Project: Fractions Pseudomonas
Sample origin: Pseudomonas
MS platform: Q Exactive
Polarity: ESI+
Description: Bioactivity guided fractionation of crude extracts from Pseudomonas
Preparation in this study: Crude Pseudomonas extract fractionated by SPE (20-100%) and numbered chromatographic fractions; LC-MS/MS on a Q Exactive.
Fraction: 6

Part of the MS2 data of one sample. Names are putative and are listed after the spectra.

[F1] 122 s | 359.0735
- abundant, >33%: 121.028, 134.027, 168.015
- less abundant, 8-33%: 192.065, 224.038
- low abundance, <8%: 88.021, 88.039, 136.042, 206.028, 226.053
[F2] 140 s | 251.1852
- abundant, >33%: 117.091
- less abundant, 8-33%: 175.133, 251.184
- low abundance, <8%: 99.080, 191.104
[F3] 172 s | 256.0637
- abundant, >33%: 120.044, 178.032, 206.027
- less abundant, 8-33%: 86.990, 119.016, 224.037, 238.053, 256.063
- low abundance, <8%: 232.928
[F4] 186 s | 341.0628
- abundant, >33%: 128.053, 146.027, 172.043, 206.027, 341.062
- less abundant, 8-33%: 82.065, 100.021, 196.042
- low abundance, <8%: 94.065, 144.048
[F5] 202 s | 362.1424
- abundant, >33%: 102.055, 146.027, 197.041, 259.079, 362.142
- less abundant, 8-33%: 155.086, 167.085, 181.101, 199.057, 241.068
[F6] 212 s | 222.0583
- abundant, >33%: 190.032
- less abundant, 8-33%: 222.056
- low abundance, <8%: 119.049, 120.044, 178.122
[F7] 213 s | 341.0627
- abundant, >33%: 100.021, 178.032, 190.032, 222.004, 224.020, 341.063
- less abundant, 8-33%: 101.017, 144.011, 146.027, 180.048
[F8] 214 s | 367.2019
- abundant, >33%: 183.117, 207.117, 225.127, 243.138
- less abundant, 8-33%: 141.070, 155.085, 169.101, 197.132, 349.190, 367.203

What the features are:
F1 (359.0735): Ion C14H19N2O5S2+, likely [M+H]+ of C14H18N2O5S2; structure open. (p = 0.97).
Peaks: 226.053: C10H12NO3S+ | 224.038: C10H10NO3S+ | 192.065: C10H10NO3+ | 168.015: C4H10NO2S2+ | 134.027: C4H8NO2S+ | 121.028: C7H5O2+ | 88.039: C3H6NO2+
F2 (251.1852): Ion C12H27O5+, likely [M+H]+ of C12H26O5; structure open. Likely class: Organooxygen compounds.
Peaks: 251.184: C12H27O5+ precursor | 175.133: C9H19O3+ | 117.091: C6H13O2+ | 99.080: C6H11O+
Structure candidates for C12H26O5 [M+H]+, most likely first: CC(O)COCC(C)OC(C)COCC(C)O 29% | Tetrapropylene glycol, CC(O)COC(C)COC(C)COC(C)CO 18% | CC(O)COC(C)COCC(C)OCC(C)O 17% | 1-[2-[2-(2-hydroxypropoxy)propoxy]propoxy]propan-2-ol, CC(O)COCC(C)OCC(C)OCC(C)O 9% | 3-[3-[3-(3-hydroxypropoxy)propoxy]propoxy]propan-1-ol, OCCCOCCCOCCCOCCCO 9% | something else 18%
F3 (256.0637): Ion C11H14NO4S+, likely [M+H]+ of C11H13NO4S; structure open. (p = 0.98).
Peaks: 256.063: C11H14NO4S+ precursor | 238.053: C11H12NO3S+ | 224.037: C10H10NO3S+ | 206.027: C10H8NO2S+ | 178.032: C9H8NOS+ | 120.044: C7H6NO+ | 119.016: C4H7O2S+ | 86.990: C3H3OS+
F4 (341.0628): Ion C14H17N2O4S2+, likely [M+H]+ of C14H16N2O4S2; structure open. Likely class: Carboxylic acids and derivatives.
Peaks: 341.062: C14H17N2O4S2+ precursor | 206.027: C10H8NO2S+ | 196.042: C9H10NO2S+ | 172.043: C7H10NO2S+ | 146.027: C5H8NO2S+ | 144.048: C6H10NOS+ | 128.053: C6H10NS+ | 100.021: C4H6NS+ | 94.065: C6H8N+ | 82.065: C5H8N+
F5 (362.1424): Best formula C19H23NO4S as [M+H]+; not identified further.
Peaks: 362.142: C19H24NO4S+ precursor | 259.079: C15H15O2S+ | 241.068: C15H13OS+ | 199.057: C13H11S+ | 197.041: C13H9S+ | 181.101: C14H13+ | 167.085: C13H11+ | 155.086: C12H11+ | 146.027: C5H8NO2S+ | 102.055: C4H8NO2+
F6 (222.0583): Ion C11H12NO2S+, likely [M+H]+ of C11H11NO2S; structure open.
Peaks: 222.056: C11H12NO2S+ precursor | 190.032: C10H8NOS+ | 120.044: C7H6NO+ | 119.049: C8H7O+
Structure candidates for C11H11NO2S [M+H]+, most likely first: 2-[4-(methoxymethyl)-1,3-thiazol-2-yl]phenol, COCc1csc(-c2ccccc2O)n1 7% | 4-[4-(methoxymethyl)-1,3-thiazol-2-yl]phenol, COCc1csc(-c2ccc(O)cc2)n1 6% | something else 87%
F7 (341.0627): Ion C14H17N2O4S2+, likely [M+H]+ of C14H16N2O4S2; structure open. Likely class: Carboxylic acids and derivatives.
Peaks: 341.063: C14H17N2O4S2+ precursor | 224.020: C10H10NOS2+ | 222.004: C10H8NOS2+ | 190.032: C10H8NOS+ | 180.048: C9H10NOS+ | 178.032: C9H8NOS+ | 146.027: C5H8NO2S+ | 144.011: C5H6NO2S+ | 101.017: C3H5N2S+ | 100.021: C4H6NS+
F8 (367.2019): Ion C22H27N2O3+, likely [M+H]+ of C22H26N2O3; structure open. (p = 0.71).
Peaks: 367.203: C22H27N2O3+ precursor | 349.190: C22H25N2O2+ | 243.138: C16H19O2+ | 225.127: C16H17O+ | 207.117: C16H15+ | 197.132: C15H17+ | 183.117: C14H15+ | 169.101: C13H13+ | 155.085: C12H11+ | 141.070: C11H9+
